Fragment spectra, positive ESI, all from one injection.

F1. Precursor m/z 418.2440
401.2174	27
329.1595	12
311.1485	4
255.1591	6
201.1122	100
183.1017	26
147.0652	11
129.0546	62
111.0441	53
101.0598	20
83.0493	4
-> Ion formula C20H36NO8+; adduct and structure open. Elutes at 570 s.
Peak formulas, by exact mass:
  83.0493 C5H7O+
  101.0598 C5H9O2+
  111.0441 C6H7O2+
  129.0546 C6H9O3+
  147.0652 C6H11O4+
  183.1017 C10H15O3+
  201.1122 C10H17O4+
  255.1591 C14H23O4+
  329.1595 C16H25O7+ (loss of C4H11NO)
  401.2174 C20H33O8+ (loss of NH3)

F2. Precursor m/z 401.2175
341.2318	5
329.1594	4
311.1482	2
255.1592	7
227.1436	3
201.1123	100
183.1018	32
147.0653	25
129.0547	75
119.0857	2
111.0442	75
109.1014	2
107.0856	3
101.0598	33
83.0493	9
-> Ion formula C20H33O8+; adduct and structure open. Elutes at 571 s.
Peak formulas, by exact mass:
  83.0493 C5H7O+
  101.0598 C5H9O2+
  111.0442 C6H7O2+
  129.0547 C6H9O3+
  147.0653 C6H11O4+
  183.1018 C10H15O3+
  201.1123 C10H17O4+
  255.1592 C14H23O4+
  329.1594 C16H25O7+ (loss of C4H8O)

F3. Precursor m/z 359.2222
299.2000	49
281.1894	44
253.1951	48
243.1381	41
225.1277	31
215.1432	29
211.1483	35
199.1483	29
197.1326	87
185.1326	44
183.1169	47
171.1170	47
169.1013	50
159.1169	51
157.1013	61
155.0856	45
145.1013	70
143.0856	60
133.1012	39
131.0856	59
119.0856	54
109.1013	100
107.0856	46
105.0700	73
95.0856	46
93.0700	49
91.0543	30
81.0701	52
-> Ion formula C22H31O4+; adduct and structure open. Elutes at 572 s.
Peak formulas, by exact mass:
  81.0701 C6H9+
  91.0543 C7H7+
  93.0700 C7H9+
  95.0856 C7H11+
  105.0700 C8H9+
  107.0856 C8H11+
  109.1013 C8H13+
  119.0856 C9H11+
  133.1012 C10H13+
  143.0856 C11H11+
  155.0856 C12H11+
  157.1013 C12H13+
  159.1169 C12H15+
  169.1013 C13H13+
  171.1170 C13H15+
  183.1169 C14H15+
  185.1326 C14H17+
  197.1326 C15H17+
  199.1483 C15H19+
  211.1483 C16H19+
  215.1432 C15H19O+
  225.1277 C16H17O+
  243.1381 C16H19O2+
  253.1951 C19H25+
  281.1894 C20H25O+ (loss of C2H6O3)
  299.2000 C20H27O2+ (loss of C2H4O2)

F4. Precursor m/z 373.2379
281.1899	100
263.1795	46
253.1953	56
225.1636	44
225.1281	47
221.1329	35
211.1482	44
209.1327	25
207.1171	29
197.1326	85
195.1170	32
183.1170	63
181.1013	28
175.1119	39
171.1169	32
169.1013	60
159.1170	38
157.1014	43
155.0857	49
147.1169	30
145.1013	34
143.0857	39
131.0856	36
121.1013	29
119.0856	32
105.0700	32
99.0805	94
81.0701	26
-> Ion formula C23H33O4+; adduct and structure open. Elutes at 572 s.
Peak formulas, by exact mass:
  81.0701 C6H9+
  99.0805 C6H11O+
  105.0700 C8H9+
  119.0856 C9H11+
  121.1013 C9H13+
  143.0857 C11H11+
  147.1169 C11H15+
  155.0857 C12H11+
  157.1014 C12H13+
  159.1170 C12H15+
  169.1013 C13H13+
  171.1169 C13H15+
  175.1119 C12H15O+
  181.1013 C14H13+
  183.1170 C14H15+
  195.1170 C15H15+
  197.1326 C15H17+
  209.1327 C16H17+
  211.1482 C16H19+
  225.1281 C16H17O+
  225.1636 C17H21+
  253.1953 C19H25+
  263.1795 C20H23+
  281.1899 C20H25O+ (loss of C3H8O3)

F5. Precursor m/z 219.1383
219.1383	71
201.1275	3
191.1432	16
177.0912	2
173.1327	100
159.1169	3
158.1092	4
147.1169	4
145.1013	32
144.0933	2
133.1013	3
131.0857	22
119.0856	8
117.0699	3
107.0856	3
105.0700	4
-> Ion formula C14H19O2+; adduct and structure open. Elutes at 574 s.
Peak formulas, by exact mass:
  119.0856 C9H11+
  173.1327 C13H17+ (loss of CH2O2)
  191.1432 C13H19O+ (loss of CO)
  219.1383 precursor

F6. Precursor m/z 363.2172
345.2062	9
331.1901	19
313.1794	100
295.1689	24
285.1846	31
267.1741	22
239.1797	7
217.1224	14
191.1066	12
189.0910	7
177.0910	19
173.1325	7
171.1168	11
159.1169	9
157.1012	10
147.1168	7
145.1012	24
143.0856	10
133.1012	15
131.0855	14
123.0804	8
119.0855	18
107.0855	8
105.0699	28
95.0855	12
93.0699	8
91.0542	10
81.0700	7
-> Ion C21H31O5+, likely [M+H]+ of C21H30O5; structure open. Elutes at 577 s.
Peak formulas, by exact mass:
  81.0700 C6H9+
  91.0542 C7H7+
  93.0699 C7H9+
  95.0855 C7H11+
  105.0699 C8H9+
  107.0855 C8H11+
  119.0855 C9H11+
  123.0804 C8H11O+
  133.1012 C10H13+
  143.0856 C11H11+
  147.1168 C11H15+
  157.1012 C12H13+
  159.1169 C12H15+
  171.1168 C13H15+
  173.1325 C13H17+
  177.0910 C11H13O2+
  189.0910 C12H13O2+
  191.1066 C12H15O2+
  217.1224 C14H17O2+
  239.1797 C18H23+
  267.1741 C19H23O+ (loss of C2H8O4)
  285.1846 C19H25O2+ (loss of C2H6O3)
  295.1689 C20H23O2+ (loss of CH8O3)
  313.1794 C20H25O3+ (loss of CH6O2)
  331.1901 C20H27O4+ (loss of CH4O)
  345.2062 C21H29O4+ (loss of H2O)

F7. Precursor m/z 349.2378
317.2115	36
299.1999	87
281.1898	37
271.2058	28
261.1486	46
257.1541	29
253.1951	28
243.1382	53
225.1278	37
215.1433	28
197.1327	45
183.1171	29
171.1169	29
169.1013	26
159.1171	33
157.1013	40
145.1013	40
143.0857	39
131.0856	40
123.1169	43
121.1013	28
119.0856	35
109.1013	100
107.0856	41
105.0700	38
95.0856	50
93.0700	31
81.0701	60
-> Ion formula C21H33O4+; adduct and structure open. Elutes at 582 s.
Peak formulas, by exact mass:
  81.0701 C6H9+
  93.0700 C7H9+
  95.0856 C7H11+
  105.0700 C8H9+
  107.0856 C8H11+
  109.1013 C8H13+
  119.0856 C9H11+
  121.1013 C9H13+
  123.1169 C9H15+
  143.0857 C11H11+
  157.1013 C12H13+
  159.1171 C12H15+
  169.1013 C13H13+
  171.1169 C13H15+
  183.1171 C14H15+
  215.1433 C15H19O+
  253.1951 C19H25+ (loss of C2H8O4)
  261.1486 C16H21O3+ (loss of C5H12O)
  271.2058 C19H27O+ (loss of C2H6O3)
  281.1898 C20H25O+ (loss of CH8O3)
  317.2115 C20H29O3+ (loss of CH4O)

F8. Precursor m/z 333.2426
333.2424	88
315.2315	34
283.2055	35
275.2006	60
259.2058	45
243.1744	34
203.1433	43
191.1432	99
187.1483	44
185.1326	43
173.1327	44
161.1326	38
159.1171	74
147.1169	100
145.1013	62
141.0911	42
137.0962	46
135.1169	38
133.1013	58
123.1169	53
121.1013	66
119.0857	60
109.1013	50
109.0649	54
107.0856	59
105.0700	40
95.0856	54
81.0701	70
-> Ion formula C21H33O3+; adduct and structure open. Elutes at 582 s.
Peak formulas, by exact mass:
  81.0701 C6H9+
  95.0856 C7H11+
  105.0700 C8H9+
  107.0856 C8H11+
  109.0649 C7H9O+
  109.1013 C8H13+
  119.0857 C9H11+
  121.1013 C9H13+
  123.1169 C9H15+
  133.1013 C10H13+
  135.1169 C10H15+
  137.0962 C9H13O+
  141.0911 C8H13O2+
  147.1169 C11H15+
  159.1171 C12H15+
  161.1326 C12H17+
  173.1327 C13H17+
  185.1326 C14H17+
  187.1483 C14H19+
  191.1432 C13H19O+
  203.1433 C14H19O+
  243.1744 C17H23O+ (loss of C4H10O2)
  259.2058 C18H27O+ (loss of C3H6O2)
  275.2006 C18H27O2+ (loss of C3H6O)
  283.2055 C20H27O+ (loss of CH6O2)
  315.2315 C21H31O2+ (loss of H2O)
  333.2424 precursor

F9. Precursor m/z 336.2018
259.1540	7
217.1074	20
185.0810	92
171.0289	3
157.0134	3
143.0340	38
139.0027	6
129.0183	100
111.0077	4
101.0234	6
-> Ion C15H30NO7+, likely [M+NH4]+ of C15H26O7; structure open. Class: Carboxylic acids and derivatives. Elutes at 585 s.
Peak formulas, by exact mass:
  101.0234 C4H5O3+
  111.0077 C5H3O3+
  129.0183 C5H5O4+
  143.0340 C6H7O4+
  217.1074 C10H17O5+
  259.1540 C13H23O5+ (loss of C2H7NO2)
Ranked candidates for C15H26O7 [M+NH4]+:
  CCCCOC(=O)CC(O)(CC(=O)OCCCC)C(=O)OC (in silico) (0.08)
  CCCCOC(=O)CC(O)(CC(=O)OC)C(=O)OCCCC (in silico) (0.04)
  none of these (0.88)

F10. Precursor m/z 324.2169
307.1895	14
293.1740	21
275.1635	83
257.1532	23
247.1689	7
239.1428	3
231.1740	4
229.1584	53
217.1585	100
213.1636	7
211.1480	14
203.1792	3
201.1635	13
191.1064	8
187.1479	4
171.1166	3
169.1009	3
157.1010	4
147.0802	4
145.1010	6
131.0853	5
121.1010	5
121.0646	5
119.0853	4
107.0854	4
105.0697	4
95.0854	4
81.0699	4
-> Ion C18H30NO4+, likely [M+NH4]+ of C18H26O4; structure open. Elutes at 586 s.
Peak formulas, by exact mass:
  105.0697 C8H9+
  107.0854 C8H11+
  121.0646 C8H9O+
  121.1010 C9H13+
  147.0802 C10H11O+
  157.1010 C12H13+
  187.1479 C14H19+
  191.1064 C12H15O2+
  201.1635 C15H21+
  211.1480 C16H19+
  213.1636 C16H21+
  217.1585 C15H21O+
  229.1584 C16H21O+ (loss of C2H9NO3)
  231.1740 C16H23O+ (loss of C2H7NO3)
  247.1689 C16H23O2+ (loss of C2H7NO2)
  257.1532 C17H21O2+ (loss of CH9NO2)
  275.1635 C17H23O3+ (loss of CH7NO)
Ranked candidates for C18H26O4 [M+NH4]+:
  COC(=O)CCC1(C)C(C)CCC23COC(=O)C2=CCCC31 (0.09)
  COC(=O)C1CC2C(=CCC3C(C)(C)CCCC23C)C(=O)O1 (0.06)
  none of these (0.85)

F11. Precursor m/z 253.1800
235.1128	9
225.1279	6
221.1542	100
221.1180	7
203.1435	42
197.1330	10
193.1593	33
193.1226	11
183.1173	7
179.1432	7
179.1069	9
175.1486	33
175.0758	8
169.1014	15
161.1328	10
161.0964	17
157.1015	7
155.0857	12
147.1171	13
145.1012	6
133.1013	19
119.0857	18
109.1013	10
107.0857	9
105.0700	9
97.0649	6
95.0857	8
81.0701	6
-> Ion formula C15H25O3+; adduct and structure open. Elutes at 587 s.
Peak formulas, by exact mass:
  81.0701 C6H9+
  95.0857 C7H11+
  97.0649 C6H9O+
  105.0700 C8H9+
  107.0857 C8H11+
  109.1013 C8H13+
  119.0857 C9H11+
  133.1013 C10H13+
  147.1171 C11H15+
  155.0857 C12H11+ (loss of C3H14O3)
  157.1015 C12H13+ (loss of C3H12O3)
  161.1328 C12H17+ (loss of C3H8O3)
  169.1014 C13H13+ (loss of C2H12O3)
  175.1486 C13H19+ (loss of C2H6O3)
  179.1069 C11H15O2+ (loss of C4H10O)
  179.1432 C12H19O+ (loss of C3H6O2)
  183.1173 C14H15+ (loss of CH10O3)
  193.1226 C12H17O2+ (loss of C3H8O)
  193.1593 C13H21O+ (loss of C2H4O2)
  203.1435 C14H19O+ (loss of CH6O2)
  221.1542 C14H21O2+ (loss of CH4O)

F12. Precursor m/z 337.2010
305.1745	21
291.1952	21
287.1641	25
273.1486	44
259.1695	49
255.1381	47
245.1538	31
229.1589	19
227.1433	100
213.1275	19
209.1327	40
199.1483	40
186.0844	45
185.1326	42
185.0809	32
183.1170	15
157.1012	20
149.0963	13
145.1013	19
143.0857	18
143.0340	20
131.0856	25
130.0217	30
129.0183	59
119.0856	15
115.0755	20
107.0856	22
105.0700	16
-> Ion formula C19H29O5+; adduct and structure open. Elutes at 587 s.
Peak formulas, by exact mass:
  105.0700 C8H9+
  107.0856 C8H11+
  115.0755 C6H11O2+
  119.0856 C9H11+
  129.0183 C5H5O4+
  143.0340 C6H7O4+
  143.0857 C11H11+
  149.0963 C10H13O+
  157.1012 C12H13+
  183.1170 C14H15+
  185.0809 C9H13O4+
  185.1326 C14H17+
  199.1483 C15H19+
  209.1327 C16H17+
  227.1433 C16H19O+
  229.1589 C16H21O+
  245.1538 C16H21O2+ (loss of C3H8O3)
  255.1381 C17H19O2+ (loss of C2H10O3)
  259.1695 C17H23O2+ (loss of C2H6O3)
  273.1486 C17H21O3+ (loss of C2H8O2)
  287.1641 C18H23O3+ (loss of CH6O2)
  291.1952 C18H27O3+ (loss of CH2O2)
  305.1745 C18H25O4+ (loss of CH4O)

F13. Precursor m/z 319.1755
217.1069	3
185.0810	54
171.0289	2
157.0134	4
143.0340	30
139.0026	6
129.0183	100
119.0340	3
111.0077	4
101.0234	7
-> Ion C15H27O7+, likely [M+H]+ of C15H26O7; structure open. Elutes at 589 s.
Peak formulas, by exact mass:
  101.0234 C4H5O3+
  129.0183 C5H5O4+
  143.0340 C6H7O4+
  157.0134 C6H5O5+
  185.0810 C9H13O4+
Ranked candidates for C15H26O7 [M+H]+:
  CCCCOC(=O)CC(O)(CC(=O)OCCCC)C(=O)OC (in silico) (0.12)
  CCCCOC(=O)CC(O)(CC(=O)OC)C(=O)OCCCC (in silico) (0.07)
  CCCCOC(CC(=O)OC)(CC(=O)OCCC)C(=O)OC (0.03)
  none of these (0.78)

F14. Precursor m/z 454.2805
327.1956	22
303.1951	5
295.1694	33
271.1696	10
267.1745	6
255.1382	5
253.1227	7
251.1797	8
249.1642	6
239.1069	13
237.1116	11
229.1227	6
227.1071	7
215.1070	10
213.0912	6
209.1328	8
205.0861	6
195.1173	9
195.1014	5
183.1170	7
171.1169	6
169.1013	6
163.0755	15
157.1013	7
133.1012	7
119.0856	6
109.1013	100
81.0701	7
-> Ion C24H40NO7+, likely [M+NH4]+ of C24H36O7; structure open. Elutes at 591 s.
Peak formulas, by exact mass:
  81.0701 C6H9+
  109.1013 C8H13+
  119.0856 C9H11+
  133.1012 C10H13+
  157.1013 C12H13+
  163.0755 C10H11O2+
  169.1013 C13H13+
  171.1169 C13H15+
  183.1170 C14H15+
  195.1014 C11H15O3+
  195.1173 C15H15+
  205.0861 C12H13O3+
  209.1328 C16H17+
  213.0912 C14H13O2+
  215.1070 C14H15O2+
  227.1071 C15H15O2+
  229.1227 C15H17O2+
  237.1116 C13H17O4+
  239.1069 C16H15O2+
  249.1642 C19H21+
  303.1951 C19H27O3+
  327.1956 C21H27O3+

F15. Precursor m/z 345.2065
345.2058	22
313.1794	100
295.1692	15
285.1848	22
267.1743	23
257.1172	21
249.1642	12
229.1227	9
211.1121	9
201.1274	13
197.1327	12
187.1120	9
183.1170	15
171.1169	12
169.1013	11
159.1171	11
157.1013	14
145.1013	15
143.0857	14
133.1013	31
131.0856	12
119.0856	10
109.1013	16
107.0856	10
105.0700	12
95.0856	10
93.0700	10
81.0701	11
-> Ion formula C21H29O4+; adduct and structure open. Elutes at 596 s.
Peak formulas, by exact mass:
  81.0701 C6H9+
  93.0700 C7H9+
  95.0856 C7H11+
  105.0700 C8H9+
  107.0856 C8H11+
  109.1013 C8H13+
  119.0856 C9H11+
  133.1013 C10H13+
  143.0857 C11H11+
  157.1013 C12H13+
  159.1171 C12H15+
  169.1013 C13H13+
  171.1169 C13H15+
  183.1170 C14H15+
  187.1120 C13H15O+
  197.1327 C15H17+
  201.1274 C14H17O+
  211.1121 C15H15O+
  229.1227 C15H17O2+
  249.1642 C19H21+ (loss of C2H8O4)
  257.1172 C16H17O3+ (loss of C5H12O)
  267.1743 C19H23O+ (loss of C2H6O3)
  285.1848 C19H25O2+ (loss of C2H4O2)
  295.1692 C20H23O2+ (loss of CH6O2)
  313.1794 C20H25O3+ (loss of CH4O)
  345.2058 precursor

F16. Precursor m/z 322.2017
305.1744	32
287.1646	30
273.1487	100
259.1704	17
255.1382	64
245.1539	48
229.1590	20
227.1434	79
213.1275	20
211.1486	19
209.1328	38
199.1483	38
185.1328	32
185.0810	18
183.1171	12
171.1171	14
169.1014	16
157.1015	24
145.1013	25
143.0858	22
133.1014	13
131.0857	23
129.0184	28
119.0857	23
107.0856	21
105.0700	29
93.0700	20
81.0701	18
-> Ion formula C18H28NO4+; adduct and structure open. Elutes at 599 s.
Peak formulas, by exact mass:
  81.0701 C6H9+
  93.0700 C7H9+
  105.0700 C8H9+
  107.0856 C8H11+
  119.0857 C9H11+
  129.0184 C5H5O4+
  133.1014 C10H13+
  143.0858 C11H11+
  157.1015 C12H13+
  169.1014 C13H13+
  171.1171 C13H15+
  185.0810 C9H13O4+
  185.1328 C14H17+
  199.1483 C15H19+
  209.1328 C16H17+
  211.1486 C16H19+
  213.1275 C15H17O+
  227.1434 C16H19O+ (loss of C2H9NO3)
  229.1590 C16H21O+ (loss of C2H7NO3)
  245.1539 C16H21O2+ (loss of C2H7NO2)
  255.1382 C17H19O2+ (loss of CH9NO2)
  259.1704 C17H23O2+ (loss of CH5NO2)
  273.1487 C17H21O3+ (loss of CH7NO)
  287.1646 C18H23O3+ (loss of H2O + NH3)
  305.1744 C18H25O4+ (loss of NH3)

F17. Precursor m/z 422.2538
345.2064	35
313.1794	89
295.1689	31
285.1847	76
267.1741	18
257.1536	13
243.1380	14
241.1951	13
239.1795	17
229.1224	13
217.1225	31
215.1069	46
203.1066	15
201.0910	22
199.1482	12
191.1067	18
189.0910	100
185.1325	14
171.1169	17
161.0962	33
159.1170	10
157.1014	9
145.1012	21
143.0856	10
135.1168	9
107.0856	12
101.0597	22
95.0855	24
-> Ion C23H36NO6+, likely [M+NH4]+ of C23H32O6; structure open. Elutes at 601 s.
Peak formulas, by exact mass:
  95.0855 C7H11+
  101.0597 C5H9O2+
  107.0856 C8H11+
  135.1168 C10H15+
  143.0856 C11H11+
  157.1014 C12H13+
  159.1170 C12H15+
  161.0962 C11H13O+
  171.1169 C13H15+
  185.1325 C14H17+
  189.0910 C12H13O2+
  191.1067 C12H15O2+
  199.1482 C15H19+
  201.0910 C13H13O2+
  203.1066 C13H15O2+
  215.1069 C14H15O2+
  217.1225 C14H17O2+
  229.1224 C15H17O2+
  239.1795 C18H23+
  241.1951 C18H25+
  243.1380 C16H19O2+
  257.1536 C17H21O2+
  285.1847 C19H25O2+
  295.1689 C20H23O2+
  313.1794 C20H25O3+
  345.2064 C21H29O4+ (loss of C2H7NO2)

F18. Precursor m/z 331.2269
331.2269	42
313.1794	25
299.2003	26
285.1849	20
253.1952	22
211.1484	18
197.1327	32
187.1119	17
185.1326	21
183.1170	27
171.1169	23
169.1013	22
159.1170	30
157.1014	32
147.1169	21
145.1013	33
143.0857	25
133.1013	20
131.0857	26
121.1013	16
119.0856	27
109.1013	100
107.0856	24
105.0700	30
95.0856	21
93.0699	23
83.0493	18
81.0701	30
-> Ion formula C21H31O3+; adduct and structure open. Elutes at 603 s.
Peak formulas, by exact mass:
  81.0701 C6H9+
  83.0493 C5H7O+
  93.0699 C7H9+
  95.0856 C7H11+
  105.0700 C8H9+
  107.0856 C8H11+
  109.1013 C8H13+
  119.0856 C9H11+
  121.1013 C9H13+
  133.1013 C10H13+
  143.0857 C11H11+
  147.1169 C11H15+
  157.1014 C12H13+
  159.1170 C12H15+
  169.1013 C13H13+
  171.1169 C13H15+
  183.1170 C14H15+
  185.1326 C14H17+
  187.1119 C13H15O+
  197.1327 C15H17+
  211.1484 C16H19+
  253.1952 C19H25+ (loss of C2H6O3)
  285.1849 C19H25O2+ (loss of C2H6O)
  299.2003 C20H27O2+ (loss of CH4O)
  331.2269 precursor

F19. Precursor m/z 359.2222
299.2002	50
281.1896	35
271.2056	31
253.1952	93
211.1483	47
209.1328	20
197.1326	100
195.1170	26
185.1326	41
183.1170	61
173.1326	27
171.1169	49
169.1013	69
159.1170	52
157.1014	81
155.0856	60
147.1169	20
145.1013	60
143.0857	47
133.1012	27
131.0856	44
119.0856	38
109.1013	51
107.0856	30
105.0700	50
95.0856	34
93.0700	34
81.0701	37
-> Ion formula C22H31O4+; adduct and structure open. Elutes at 603 s.
Peak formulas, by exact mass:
  81.0701 C6H9+
  93.0700 C7H9+
  95.0856 C7H11+
  105.0700 C8H9+
  107.0856 C8H11+
  109.1013 C8H13+
  119.0856 C9H11+
  133.1012 C10H13+
  143.0857 C11H11+
  147.1169 C11H15+
  155.0856 C12H11+
  157.1014 C12H13+
  159.1170 C12H15+
  169.1013 C13H13+
  171.1169 C13H15+
  173.1326 C13H17+
  183.1170 C14H15+
  185.1326 C14H17+
  195.1170 C15H15+
  197.1326 C15H17+
  209.1328 C16H17+
  211.1483 C16H19+
  253.1952 C19H25+
  271.2056 C19H27O+ (loss of C3H4O3)
  281.1896 C20H25O+ (loss of C2H6O3)
  299.2002 C20H27O2+ (loss of C2H4O2)

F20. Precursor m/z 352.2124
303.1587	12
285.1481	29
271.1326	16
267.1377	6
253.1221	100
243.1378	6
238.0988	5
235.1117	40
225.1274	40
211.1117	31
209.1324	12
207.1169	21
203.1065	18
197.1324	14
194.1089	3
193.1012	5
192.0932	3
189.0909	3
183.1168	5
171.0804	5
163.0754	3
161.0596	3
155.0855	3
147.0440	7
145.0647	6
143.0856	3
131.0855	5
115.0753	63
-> Ion C19H30NO5+, likely [M+NH4]+ of C19H26O5; structure open. Elutes at 605 s.
Peak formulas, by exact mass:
  115.0753 C6H11O2+
  145.0647 C10H9O+
  147.0440 C9H7O2+
  171.0804 C12H11O+
  183.1168 C14H15+
  193.1012 C15H13+
  203.1065 C13H15O2+
  207.1169 C16H15+
  209.1324 C16H17+
  225.1274 C16H17O+
  235.1117 C17H15O+
  243.1378 C16H19O2+
  253.1221 C17H17O2+ (loss of C2H13NO3)
  267.1377 C18H19O2+ (loss of CH11NO3)
  271.1326 C17H19O3+ (loss of C2H11NO2)
  285.1481 C18H21O3+ (loss of CH9NO2)
  303.1587 C18H23O4+ (loss of CH7NO)

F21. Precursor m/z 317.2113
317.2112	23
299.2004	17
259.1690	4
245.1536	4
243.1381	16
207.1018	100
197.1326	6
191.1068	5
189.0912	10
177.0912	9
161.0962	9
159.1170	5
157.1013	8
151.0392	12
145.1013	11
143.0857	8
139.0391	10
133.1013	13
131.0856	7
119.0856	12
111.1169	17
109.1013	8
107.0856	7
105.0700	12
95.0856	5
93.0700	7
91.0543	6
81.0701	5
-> Ion formula C20H29O3+; adduct and structure open. Elutes at 606 s.
Peak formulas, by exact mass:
  81.0701 C6H9+
  91.0543 C7H7+
  93.0700 C7H9+
  95.0856 C7H11+
  105.0700 C8H9+
  107.0856 C8H11+
  109.1013 C8H13+
  111.1169 C8H15+
  119.0856 C9H11+
  133.1013 C10H13+
  139.0391 C7H7O3+
  143.0857 C11H11+
  151.0392 C8H7O3+
  157.1013 C12H13+
  159.1170 C12H15+
  161.0962 C11H13O+
  177.0912 C11H13O2+
  189.0912 C12H13O2+
  191.1068 C12H15O2+
  197.1326 C15H17+
  207.1018 C12H15O3+
  243.1381 C16H19O2+ (loss of C4H10O)
  245.1536 C16H21O2+ (loss of C4H8O)
  259.1690 C17H23O2+ (loss of C3H6O)
  299.2004 C20H27O2+ (loss of H2O)
  317.2112 precursor

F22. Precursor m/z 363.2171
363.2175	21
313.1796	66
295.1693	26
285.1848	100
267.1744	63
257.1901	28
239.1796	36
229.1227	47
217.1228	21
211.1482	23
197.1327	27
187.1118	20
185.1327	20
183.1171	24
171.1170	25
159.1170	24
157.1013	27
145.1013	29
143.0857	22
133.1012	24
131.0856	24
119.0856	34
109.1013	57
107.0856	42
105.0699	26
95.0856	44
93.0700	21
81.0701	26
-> Ion C21H31O5+, likely [M+H]+ of C21H30O5; structure open. Elutes at 613 s.
Peak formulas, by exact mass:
  81.0701 C6H9+
  93.0700 C7H9+
  95.0856 C7H11+
  105.0699 C8H9+
  107.0856 C8H11+
  109.1013 C8H13+
  119.0856 C9H11+
  133.1012 C10H13+
  143.0857 C11H11+
  157.1013 C12H13+
  159.1170 C12H15+
  171.1170 C13H15+
  183.1171 C14H15+
  185.1327 C14H17+
  187.1118 C13H15O+
  197.1327 C15H17+
  211.1482 C16H19+
  217.1228 C14H17O2+
  229.1227 C15H17O2+
  239.1796 C18H23+
  257.1901 C18H25O+
  267.1744 C19H23O+ (loss of C2H8O4)
  285.1848 C19H25O2+ (loss of C2H6O3)
  295.1693 C20H23O2+ (loss of CH8O3)
  313.1796 C20H25O3+ (loss of CH6O2)
  363.2175 precursor

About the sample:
Source given for the study: environmental samples
Acquired on: Q Exactive
Setting: coral reef, Moorea
Extract: solid-phase extraction (PPL)
Material: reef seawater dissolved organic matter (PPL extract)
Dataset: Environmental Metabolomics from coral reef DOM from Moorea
